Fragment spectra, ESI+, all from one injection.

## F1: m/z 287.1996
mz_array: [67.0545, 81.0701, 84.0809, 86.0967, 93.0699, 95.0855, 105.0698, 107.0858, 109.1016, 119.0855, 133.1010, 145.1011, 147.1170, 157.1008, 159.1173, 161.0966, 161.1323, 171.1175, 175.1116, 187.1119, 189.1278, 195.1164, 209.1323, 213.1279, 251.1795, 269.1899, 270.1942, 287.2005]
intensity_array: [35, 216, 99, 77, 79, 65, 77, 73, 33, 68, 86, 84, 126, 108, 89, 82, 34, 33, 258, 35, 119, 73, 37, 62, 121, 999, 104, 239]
ann: [null, "C6H9+", null, null, "C7H9+", "C7H11+", "C8H9+", "C8H11+", null, "C9H11+", "C10H13+", "C11H13+", "C11H15+", "C12H13+", "C12H15+", "C11H13O+", null, null, "C12H15O+", null, "C13H17O+ (loss of C6H10O)", null, null, "C15H17O+ (loss of C4H10O)", "C19H23+ (loss of 2 H2O)", "C19H25O+ (loss of H2O)", null, "C19H27O2+ (precursor)"]
Annotation: C19H27O2+; most likely C19H26O2 as [M+H]+. No structure assigned. Class: Steroids and steroid derivatives. Confidence 0.83. Retention time: 175 s.
Candidates for C19H26O2 [M+H]+, with the chance of each: CC12CCC3C(CC=C4CC(O)CCC43C)C1=CCC2=O 9% | CC12CC(=O)C3C(CCC4CC=CCC43C)C1CCC2=O 3% | not listed 88%

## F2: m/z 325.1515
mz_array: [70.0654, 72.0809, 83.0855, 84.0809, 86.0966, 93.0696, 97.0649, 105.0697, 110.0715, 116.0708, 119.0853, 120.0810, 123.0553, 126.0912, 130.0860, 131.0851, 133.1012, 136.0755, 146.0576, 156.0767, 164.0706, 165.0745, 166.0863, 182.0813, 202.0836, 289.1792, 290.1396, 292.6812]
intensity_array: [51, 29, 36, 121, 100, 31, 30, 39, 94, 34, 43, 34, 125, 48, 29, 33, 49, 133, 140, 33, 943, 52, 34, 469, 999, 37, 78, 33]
ann: ["C4H8N+", null, null, "C5H10N+", "C5H12N+", null, null, null, null, null, "C9H11+", null, "C6H7N2O+", "C7H12NO+", null, null, "C10H13+", "C8H10NO+", "C7H9NNaO+", null, "C9H10NO2+", null, null, "C9H12NO3+", "C10H13NNaO2+", null, null, null]
Annotation: Ion formula C17H22N2NaO3+; adduct and structure open. Another ion of the same compound would help confirm this. Confidence 0.91. Retention time: 193 s.

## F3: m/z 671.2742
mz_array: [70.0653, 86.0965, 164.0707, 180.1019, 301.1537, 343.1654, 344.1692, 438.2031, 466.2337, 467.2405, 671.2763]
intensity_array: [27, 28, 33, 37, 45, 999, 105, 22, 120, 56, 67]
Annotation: No confident match or formula. Retention time: 196 s.

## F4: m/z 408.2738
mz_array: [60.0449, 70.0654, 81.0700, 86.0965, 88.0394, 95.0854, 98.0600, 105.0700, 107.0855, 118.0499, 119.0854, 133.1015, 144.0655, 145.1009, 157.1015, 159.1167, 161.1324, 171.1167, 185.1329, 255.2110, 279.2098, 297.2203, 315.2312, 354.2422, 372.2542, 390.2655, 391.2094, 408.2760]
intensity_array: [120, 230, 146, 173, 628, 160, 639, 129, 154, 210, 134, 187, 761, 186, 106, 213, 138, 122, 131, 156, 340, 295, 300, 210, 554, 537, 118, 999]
ann: ["C2H6NO+", "C4H8N+", "C6H9+", "C5H12N+", "C3H6NO2+", "C7H11+", "C5H8NO+", "C8H9+", "C8H11+", "C4H8NO3+", "C9H11+", "C10H13+", "C6H10NO3+", "C11H13+", "C12H13+", "C12H15+", "C12H17+", "C13H15+", "C14H17+", "C19H27+", "C21H27+", "C21H29O+", "C21H31O2+ (loss of C2H7NO3)", "C23H32NO2+ (loss of 3 H2O)", "C23H34NO3+ (loss of 2 H2O)", "C23H36NO4+ (loss of H2O)", null, "C23H38NO5+ (precursor)"]
Annotation: Ion formula C23H38NO5+; adduct and structure open. Class: Steroids and steroid derivatives. Confidence 0.98. Retention time: 205 s.

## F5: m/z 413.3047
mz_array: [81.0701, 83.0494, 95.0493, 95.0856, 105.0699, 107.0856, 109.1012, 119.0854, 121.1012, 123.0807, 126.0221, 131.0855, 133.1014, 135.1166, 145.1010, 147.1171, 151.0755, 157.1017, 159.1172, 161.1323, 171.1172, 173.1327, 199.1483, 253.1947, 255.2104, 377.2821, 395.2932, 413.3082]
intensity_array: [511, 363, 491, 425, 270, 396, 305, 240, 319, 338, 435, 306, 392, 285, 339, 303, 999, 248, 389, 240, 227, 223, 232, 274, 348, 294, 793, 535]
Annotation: No annotation. Retention time: 238 s.

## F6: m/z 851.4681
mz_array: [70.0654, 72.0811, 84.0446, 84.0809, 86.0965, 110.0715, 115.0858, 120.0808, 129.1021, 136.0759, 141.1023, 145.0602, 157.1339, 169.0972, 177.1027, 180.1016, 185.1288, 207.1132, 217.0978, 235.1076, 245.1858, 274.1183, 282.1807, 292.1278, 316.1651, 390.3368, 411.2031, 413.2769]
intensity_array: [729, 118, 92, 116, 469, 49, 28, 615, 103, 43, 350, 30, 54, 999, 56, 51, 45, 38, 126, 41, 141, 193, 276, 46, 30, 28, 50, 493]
ann: ["C4H8N+", "C4H10N+", "C4H6NO+", "C5H10N+", "C5H12N+", "C5H8N3+", null, "C8H10N+", "C6H13N2O+", "C8H10NO+", "C7H13N2O+", null, "C8H17N2O+", "C8H13N2O2+", "C10H13N2O+", "C10H14NO2+", "C9H17N2O2+", null, "C12H13N2O2+", "C12H15N2O3+", "C12H25N2O3+", "C14H16N3O3+", "C14H24N3O3+", null, null, null, null, null]
Annotation: Ion formula C43H63N8O10+; adduct and structure open. Confidence 0.90. Retention time: 241 s.

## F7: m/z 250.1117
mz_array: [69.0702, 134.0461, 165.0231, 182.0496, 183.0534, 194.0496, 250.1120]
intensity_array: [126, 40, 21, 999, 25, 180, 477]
ann: ["C5H9+", "C5H4N5+", null, "C6H8N5S+ (loss of C5H8)", null, "C7H8N5S+ (loss of C4H8)", "C11H16N5S+ (precursor)"]
Annotation: Ion formula C11H16N5S+; adduct and structure open. Confidence 1.00. Retention time: 250 s.

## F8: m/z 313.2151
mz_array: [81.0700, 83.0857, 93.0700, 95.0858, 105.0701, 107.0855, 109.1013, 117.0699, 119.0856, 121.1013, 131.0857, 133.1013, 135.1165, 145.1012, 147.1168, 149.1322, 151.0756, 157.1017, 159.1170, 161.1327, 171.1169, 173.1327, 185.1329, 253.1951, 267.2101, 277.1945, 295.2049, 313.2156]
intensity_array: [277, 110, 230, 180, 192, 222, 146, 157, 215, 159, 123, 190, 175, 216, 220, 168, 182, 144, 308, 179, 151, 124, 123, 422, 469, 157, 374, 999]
ann: ["C6H9+", "C6H11+", "C7H9+", "C7H11+", "C8H9+", "C8H11+", "C8H13+", "C9H9+", "C9H11+", "C9H13+", "C10H11+", "C10H13+", "C10H15+", "C11H13+", "C11H15+", "C11H17+", "C9H11O2+", "C12H13+", "C12H15+", "C12H17+", "C13H15+", "C13H17+", "C14H17+", "C19H25+ (loss of C2H4O2)", "C20H27+ (loss of CH2O2)", "C21H25+ (loss of 2 H2O)", "C21H27O+ (loss of H2O)", "C21H29O2+ (precursor)"]
Annotation: Ion formula C21H29O2+; adduct and structure open. Confidence 0.99. Retention time: 252 s.

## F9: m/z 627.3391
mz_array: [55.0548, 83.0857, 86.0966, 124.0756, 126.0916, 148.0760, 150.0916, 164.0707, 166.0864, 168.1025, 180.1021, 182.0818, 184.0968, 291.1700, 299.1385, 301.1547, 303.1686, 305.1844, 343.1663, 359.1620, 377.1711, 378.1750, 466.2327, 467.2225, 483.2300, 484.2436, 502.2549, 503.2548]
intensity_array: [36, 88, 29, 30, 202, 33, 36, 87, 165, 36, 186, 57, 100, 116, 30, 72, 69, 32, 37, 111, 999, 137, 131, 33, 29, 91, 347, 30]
ann: [null, "C6H11+", null, null, "C7H12NO+", null, null, "C9H10NO2+", "C9H12NO2+", null, "C10H14NO2+", "C9H12NO3+", "C9H14NO3+", "C16H23N2O3+", null, "C17H21N2O3+", null, null, null, "C19H23N2O5+", "C19H25N2O6+", null, "C26H32N3O5+", null, null, "C26H34N3O6+", "C26H36N3O7+", null]
Annotation: C33H47N4O8+; most likely C33H46N4O8 as [M+H]+. No structure assigned. Class: Tetrapyrroles and derivatives. Confidence 0.92. Retention time: 254 s.

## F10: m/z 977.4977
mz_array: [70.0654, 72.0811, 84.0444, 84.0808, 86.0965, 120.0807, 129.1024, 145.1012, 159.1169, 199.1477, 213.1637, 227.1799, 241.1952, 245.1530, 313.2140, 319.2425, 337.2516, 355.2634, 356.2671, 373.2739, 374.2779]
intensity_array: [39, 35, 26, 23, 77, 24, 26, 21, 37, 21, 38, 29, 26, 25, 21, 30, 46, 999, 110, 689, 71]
ann: [null, null, null, null, null, null, null, null, null, null, null, null, null, null, null, null, "C24H33O+", "C24H35O2+", null, "C24H37O3+", null]
Annotation: Ion formula C48H81O16S2+; adduct and structure open. Class: Steroids and steroid derivatives. Confidence 1.00. Retention time: 257 s.
Candidates for C24H40O8S [2M+H]+, with the chance of each: Cholic acid 3-sulfate, CC(CCC(=O)O)C1CCC2C3C(O)CC4CC(OS(=O)(=O)O)CCC4(C)C3CC(O)C12C 13% | not listed 87%

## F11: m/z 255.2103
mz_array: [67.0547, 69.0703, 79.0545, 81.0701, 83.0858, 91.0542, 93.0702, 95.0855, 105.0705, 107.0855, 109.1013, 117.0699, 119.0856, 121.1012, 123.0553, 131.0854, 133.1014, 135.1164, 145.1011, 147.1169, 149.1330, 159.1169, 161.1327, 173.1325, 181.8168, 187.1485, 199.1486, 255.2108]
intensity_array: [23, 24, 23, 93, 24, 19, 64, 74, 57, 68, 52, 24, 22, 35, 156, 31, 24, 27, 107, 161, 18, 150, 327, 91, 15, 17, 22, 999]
ann: ["C5H7+", "C5H9+", "C6H7+", "C6H9+", "C6H11+", "C7H7+", "C7H9+", "C7H11+", "C8H9+", "C8H11+", "C8H13+", "C9H9+", "C9H11+", "C9H13+", null, "C10H11+", "C10H13+", "C10H15+", "C11H13+", "C11H15+", "C11H17+", "C12H15+ (loss of C7H12)", "C12H17+ (loss of C7H10)", "C13H17+ (loss of C6H10)", null, "C14H19+ (loss of C5H8)", "C15H19+ (loss of C4H8)", "C19H27+ (precursor)"]
Annotation: Ion formula C19H27+; adduct and structure open. Possibly formed in the source. Confidence 0.95. Retention time: 264 s.

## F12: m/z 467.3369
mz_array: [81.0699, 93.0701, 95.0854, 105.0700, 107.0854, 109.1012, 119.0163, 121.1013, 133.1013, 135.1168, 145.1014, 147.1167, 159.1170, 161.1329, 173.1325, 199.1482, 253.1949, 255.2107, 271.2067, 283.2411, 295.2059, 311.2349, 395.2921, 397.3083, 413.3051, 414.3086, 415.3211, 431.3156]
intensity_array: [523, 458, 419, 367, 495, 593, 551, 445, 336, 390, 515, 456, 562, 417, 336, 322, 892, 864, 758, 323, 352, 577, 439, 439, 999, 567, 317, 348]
ann: ["C6H9+", "C7H9+", "C7H11+", "C8H9+", "C8H11+", "C8H13+", null, "C9H13+", "C10H13+", "C10H15+", "C11H13+", "C11H15+", "C12H15+", "C12H17+", "C13H17+", "C15H19+", "C19H25+", "C19H27+", null, null, null, null, null, null, "C27H41O3+ (loss of 3 H2O)", null, null, "C27H43O4+ (loss of 2 H2O)"]
Annotation: C27H47O6+; most likely C27H46O6 as [M+H]+. No structure assigned. Confidence 0.94. Retention time: 265 s.
Candidates for C27H46O6 [M+H]+, with the chance of each: CC(CCC(O)C(C)C1C(O)CC2C3C(O)CC4CC(O)CCC4(C)C3CCC21C)C(=O)O 23% | CC(CCC(O)C(C)C1CCC2C3C(O)CC4CC(O)CCC4(C)C3CC(O)C12C)C(=O)O 13% | CC(CCC(O)C(C)C1CC(O)C2C3C(O)CC4CC(O)CCC4(C)C3CCC12C)C(=O)O 5% | not listed 59%

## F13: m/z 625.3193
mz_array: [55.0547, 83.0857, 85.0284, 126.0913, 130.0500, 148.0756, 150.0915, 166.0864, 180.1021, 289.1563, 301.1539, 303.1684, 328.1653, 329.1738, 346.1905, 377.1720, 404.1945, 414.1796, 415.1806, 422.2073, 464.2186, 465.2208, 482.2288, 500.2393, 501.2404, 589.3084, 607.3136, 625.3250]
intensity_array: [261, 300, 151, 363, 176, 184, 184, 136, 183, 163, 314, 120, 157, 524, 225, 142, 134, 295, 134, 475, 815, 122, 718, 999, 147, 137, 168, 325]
ann: ["C4H7+", "C6H11+", "C4H5O2+", "C7H12NO+", "C5H8NO3+", "C9H10NO+", "C9H12NO+", "C9H12NO2+", "C10H14NO2+", "C16H21N2O3+", "C17H21N2O3+", null, "C18H22N3O3+", null, "C22H24N3O+", "C19H25N2O6+", "C21H28N2O6+•", "C22H26N2O6+•", null, "C24H28N3O4+", "C26H30N3O5+", null, "C26H32N3O6+", "C26H34N3O7+", null, null, "C33H43N4O7+ (loss of H2O)", "C33H45N4O8+ (precursor)"]
Annotation: C33H45N4O8+; most likely C33H44N4O8 as [M+H]+. No structure assigned. Class: Tetrapyrroles and derivatives. Confidence 0.97. Retention time: 270 s.

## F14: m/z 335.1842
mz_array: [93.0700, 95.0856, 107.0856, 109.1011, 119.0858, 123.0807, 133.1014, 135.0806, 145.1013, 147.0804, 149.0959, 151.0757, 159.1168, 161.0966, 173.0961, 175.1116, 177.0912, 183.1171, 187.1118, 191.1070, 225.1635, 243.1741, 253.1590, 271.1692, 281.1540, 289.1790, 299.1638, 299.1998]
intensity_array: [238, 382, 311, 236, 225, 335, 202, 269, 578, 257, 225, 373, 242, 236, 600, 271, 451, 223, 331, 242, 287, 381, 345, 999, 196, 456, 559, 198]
ann: ["C7H9+", "C7H11+", "C8H11+", "C8H13+", "C9H11+", "C8H11O+", "C10H13+", "C9H11O+", "C11H13+", "C10H11O+", "C10H13O+", "C9H11O2+", "C12H15+", "C11H13O+", "C12H13O+", "C12H15O+", "C11H13O2+", "C14H15+", "C13H15O+", "C12H15O2+", "C17H21+", "C17H23O+ (loss of C2H4O4)", "C18H21O+ (loss of CH6O4)", "C18H23O2+ (loss of CH2O2 + H2O)", "C19H21O2+ (loss of 3 H2O)", "C18H25O3+ (loss of CH2O2)", "C19H23O3+ (loss of 2 H2O)", null]
Annotation: Best ion formula, uncertain: C19H27O5+. Confidence 0.78. Retention time: 273 s.

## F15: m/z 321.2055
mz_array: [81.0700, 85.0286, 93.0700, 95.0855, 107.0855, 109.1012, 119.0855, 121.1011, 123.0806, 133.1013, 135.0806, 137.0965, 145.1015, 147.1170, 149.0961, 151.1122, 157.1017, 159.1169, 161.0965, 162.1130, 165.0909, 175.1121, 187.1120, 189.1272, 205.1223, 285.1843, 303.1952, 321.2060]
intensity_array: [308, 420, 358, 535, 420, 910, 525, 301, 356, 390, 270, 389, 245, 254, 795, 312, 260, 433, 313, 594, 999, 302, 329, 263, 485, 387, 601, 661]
ann: ["C6H9+", "C4H5O2+", "C7H9+", "C7H11+", "C8H11+", "C8H13+", "C9H11+", "C9H13+", "C8H11O+", "C10H13+", "C9H11O+", "C9H13O+", "C11H13+", "C11H15+", "C10H13O+", "C10H15O+", "C12H13+", "C12H15+", "C11H13O+", null, null, "C12H15O+", "C13H15O+", "C13H17O+", "C13H17O2+", "C19H25O2+ (loss of 2 H2O)", "C19H27O3+ (loss of H2O)", "C19H29O4+ (precursor)"]
Annotation: Level 3: related to the [M+H-2H2O]+ ion of a known compound, CC1CCC2(CO)C(C(=O)O)=CCCC2C1(C)CCC(CO)CCO, with +O -CH2 (+1.9793 Da). 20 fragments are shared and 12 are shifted. Ion formula C19H29O4+. The link is tentative. Retention time: 274 s.

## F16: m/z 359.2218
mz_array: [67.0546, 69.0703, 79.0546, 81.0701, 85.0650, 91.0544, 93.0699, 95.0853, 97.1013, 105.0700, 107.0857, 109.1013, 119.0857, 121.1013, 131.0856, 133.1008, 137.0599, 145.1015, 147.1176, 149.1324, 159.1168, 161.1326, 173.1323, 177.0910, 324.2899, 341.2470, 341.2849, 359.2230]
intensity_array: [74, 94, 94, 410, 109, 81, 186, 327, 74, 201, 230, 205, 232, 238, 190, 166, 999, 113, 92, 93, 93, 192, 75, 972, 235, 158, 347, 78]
ann: ["C5H7+", "C5H9+", "C6H7+", "C6H9+", "C5H9O+", "C7H7+", "C7H9+", "C7H11+", "C7H13+", "C8H9+", "C8H11+", "C8H13+", "C9H11+", "C9H13+", "C10H11+", "C10H13+", "C8H9O2+", "C11H13+", "C11H15+", "C11H17+", "C12H15+", "C12H17+", "C13H17+", "C11H13O2+", null, null, null, "C22H31O4+ (precursor)"]
Annotation: Ion formula C22H31O4+; adduct and structure open. Confidence 0.99. Retention time: 283 s.
Candidates for C22H30O4 [M+H]+, with the chance of each: CC(=CCCC(C)=CC(=O)CC1(C)CCc2cc(O)cc(C)c2O1)CO 14% | CC(=CCCC1(C)CCc2cc(O)cc(C)c2O1)CCC=C(C)C(=O)O 7% | not listed 79%

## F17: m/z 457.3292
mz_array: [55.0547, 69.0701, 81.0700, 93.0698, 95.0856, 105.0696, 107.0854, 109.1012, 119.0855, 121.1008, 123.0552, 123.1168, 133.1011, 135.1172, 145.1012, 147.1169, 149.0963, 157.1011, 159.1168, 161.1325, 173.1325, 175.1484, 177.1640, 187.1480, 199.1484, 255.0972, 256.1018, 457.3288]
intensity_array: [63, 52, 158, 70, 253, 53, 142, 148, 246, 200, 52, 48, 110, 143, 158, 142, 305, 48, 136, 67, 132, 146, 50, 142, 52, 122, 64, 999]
ann: ["C4H7+", "C5H9+", "C6H9+", "C7H9+", "C7H11+", "C8H9+", "C8H11+", "C8H13+", "C9H11+", "C9H13+", null, "C9H15+", "C10H13+", "C10H15+", "C11H13+", "C11H15+", "C10H13O+", "C12H13+", "C12H15+", "C12H17+", "C13H17+", "C13H19+", "C13H21+", "C14H19+", "C15H19+", null, null, "C29H45O4+ (precursor)"]
Annotation: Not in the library, but it fragments like a known compound (CC1(C(=O)O)CCC2(C)CCC3(C)C(=C2C1)CC(=O)C1C2(C)CCC(=O)C(C)(C)C2CCC13C) offset by -12.0000 = -C. (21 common, 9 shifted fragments) Formula C29H44O4, [M+H]+. The link is tentative. Retention time: 286 s.

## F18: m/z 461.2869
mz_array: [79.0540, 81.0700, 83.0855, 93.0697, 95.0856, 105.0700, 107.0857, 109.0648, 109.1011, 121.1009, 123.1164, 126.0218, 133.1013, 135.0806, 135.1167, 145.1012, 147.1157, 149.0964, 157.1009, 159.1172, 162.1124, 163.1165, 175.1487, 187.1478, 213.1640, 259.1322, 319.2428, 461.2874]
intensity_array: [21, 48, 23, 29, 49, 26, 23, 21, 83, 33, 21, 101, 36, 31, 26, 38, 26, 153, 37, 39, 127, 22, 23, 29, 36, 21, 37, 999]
ann: ["C6H7+", "C6H9+", "C6H11+", "C7H9+", "C7H11+", "C8H9+", "C8H11+", "C7H9O+", "C8H13+", "C9H13+", "C9H15+", null, "C10H13+", "C9H11O+", "C10H15+", "C11H13+", null, "C10H13O+", "C12H13+", "C12H15+", null, null, "C13H19+", "C14H19+", "C16H21+", null, "C24H31+", "C25H42NaO6+ (precursor)"]
Annotation: Ion formula C25H42NaO6+; adduct and structure open. Another ion of the same compound would help confirm this. Confidence 0.98. Retention time: 305 s.

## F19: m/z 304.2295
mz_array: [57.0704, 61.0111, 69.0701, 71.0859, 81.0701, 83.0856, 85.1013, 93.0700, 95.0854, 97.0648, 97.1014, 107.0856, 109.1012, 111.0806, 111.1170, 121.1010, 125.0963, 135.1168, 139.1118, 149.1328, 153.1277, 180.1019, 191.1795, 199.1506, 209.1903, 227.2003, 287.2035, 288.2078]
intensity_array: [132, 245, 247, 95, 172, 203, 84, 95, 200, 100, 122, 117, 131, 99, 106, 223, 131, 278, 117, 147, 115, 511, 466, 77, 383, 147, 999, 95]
ann: ["C4H9+", "C2H5S+", "C5H9+", "C5H11+", "C6H9+", "C6H11+", "C6H13+", "C7H9+", "C7H11+", "C6H9O+", "C7H13+", "C8H11+", "C8H13+", "C7H11O+", "C8H15+", "C9H13+", "C8H13O+", "C10H15+", "C9H15O+", "C11H17+", "C10H17O+", null, "C14H23+", "C12H23S+", "C14H25O+ (loss of C2H9NOS)", "C14H27O2+ (loss of C2H7NS)", "C16H31O2S+ (loss of NH3)", null]
Annotation: Ion formula C16H34NO2S+; adduct and structure open. Confidence 0.92. Retention time: 324 s.

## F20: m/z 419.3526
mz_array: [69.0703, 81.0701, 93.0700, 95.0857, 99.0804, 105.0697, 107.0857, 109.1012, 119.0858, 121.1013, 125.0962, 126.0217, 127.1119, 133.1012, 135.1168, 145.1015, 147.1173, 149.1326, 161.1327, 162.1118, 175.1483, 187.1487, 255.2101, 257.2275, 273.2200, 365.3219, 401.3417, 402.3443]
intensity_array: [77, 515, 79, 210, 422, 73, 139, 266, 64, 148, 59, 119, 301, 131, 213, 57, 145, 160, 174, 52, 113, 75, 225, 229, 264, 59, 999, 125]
ann: ["C5H9+", "C6H9+", "C7H9+", "C7H11+", "C6H11O+", "C8H9+", "C8H11+", "C8H13+", "C9H11+", "C9H13+", "C8H13O+", null, "C8H15O+", "C10H13+", "C10H15+", "C11H13+", "C11H15+", "C11H17+", "C12H17+", null, "C13H19+", "C14H19+", null, "C19H29+", "C19H29O+", "C27H41+ (loss of 3 H2O)", "C27H45O2+ (loss of H2O)", null]
Annotation: C27H47O3+; most likely C27H46O3 as [M+H]+. No structure assigned. Class: Steroids and steroid derivatives. Confidence 0.80. Retention time: 327 s.

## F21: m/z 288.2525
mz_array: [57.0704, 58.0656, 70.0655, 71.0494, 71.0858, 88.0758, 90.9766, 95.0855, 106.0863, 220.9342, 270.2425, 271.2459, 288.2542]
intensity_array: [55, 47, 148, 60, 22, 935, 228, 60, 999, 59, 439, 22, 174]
ann: ["C4H9+", null, "C4H8N+", null, "C5H11+", "C4H10NO+", null, "C7H11+", "C4H12NO2+", null, "C16H32NO2+ (loss of H2O)", null, "C16H34NO3+ (precursor)"]
Annotation: Level 3: C16H33NO3 | [M+H]+ | Lauryl diethanolamide or isomer | OCCN(CCO)C(=O)CCCCCCCCCCC The spectrum does not place double bonds or branches. (Lipids and lipid-like molecules > Fatty Acyls). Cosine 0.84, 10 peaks. Retention time: 330 s.

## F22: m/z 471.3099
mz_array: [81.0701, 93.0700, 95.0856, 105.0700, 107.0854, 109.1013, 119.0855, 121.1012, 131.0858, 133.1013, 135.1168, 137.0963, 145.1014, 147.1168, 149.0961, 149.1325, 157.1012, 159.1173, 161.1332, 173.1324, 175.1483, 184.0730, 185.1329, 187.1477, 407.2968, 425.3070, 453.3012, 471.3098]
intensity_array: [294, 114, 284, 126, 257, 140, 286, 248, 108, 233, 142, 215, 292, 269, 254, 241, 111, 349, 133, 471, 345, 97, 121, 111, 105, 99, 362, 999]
ann: ["C6H9+", "C7H9+", "C7H11+", "C8H9+", "C8H11+", "C8H13+", "C9H11+", "C9H13+", "C10H11+", "C10H13+", "C10H15+", "C9H13O+", "C11H13+", "C11H15+", "C10H13O+", "C11H17+", "C12H13+", "C12H15+", "C12H17+", "C13H17+", "C13H19+", "C9H12O4+•", "C14H17+", "C14H19+", "C28H39O2+ (loss of CH2O2 + H2O)", "C28H41O3+ (loss of CH2O2)", "C29H41O4+ (loss of H2O)", "C29H43O5+ (precursor)"]
Annotation: Ion formula C29H43O5+; adduct and structure open. Confidence 0.94. Retention time: 337 s.
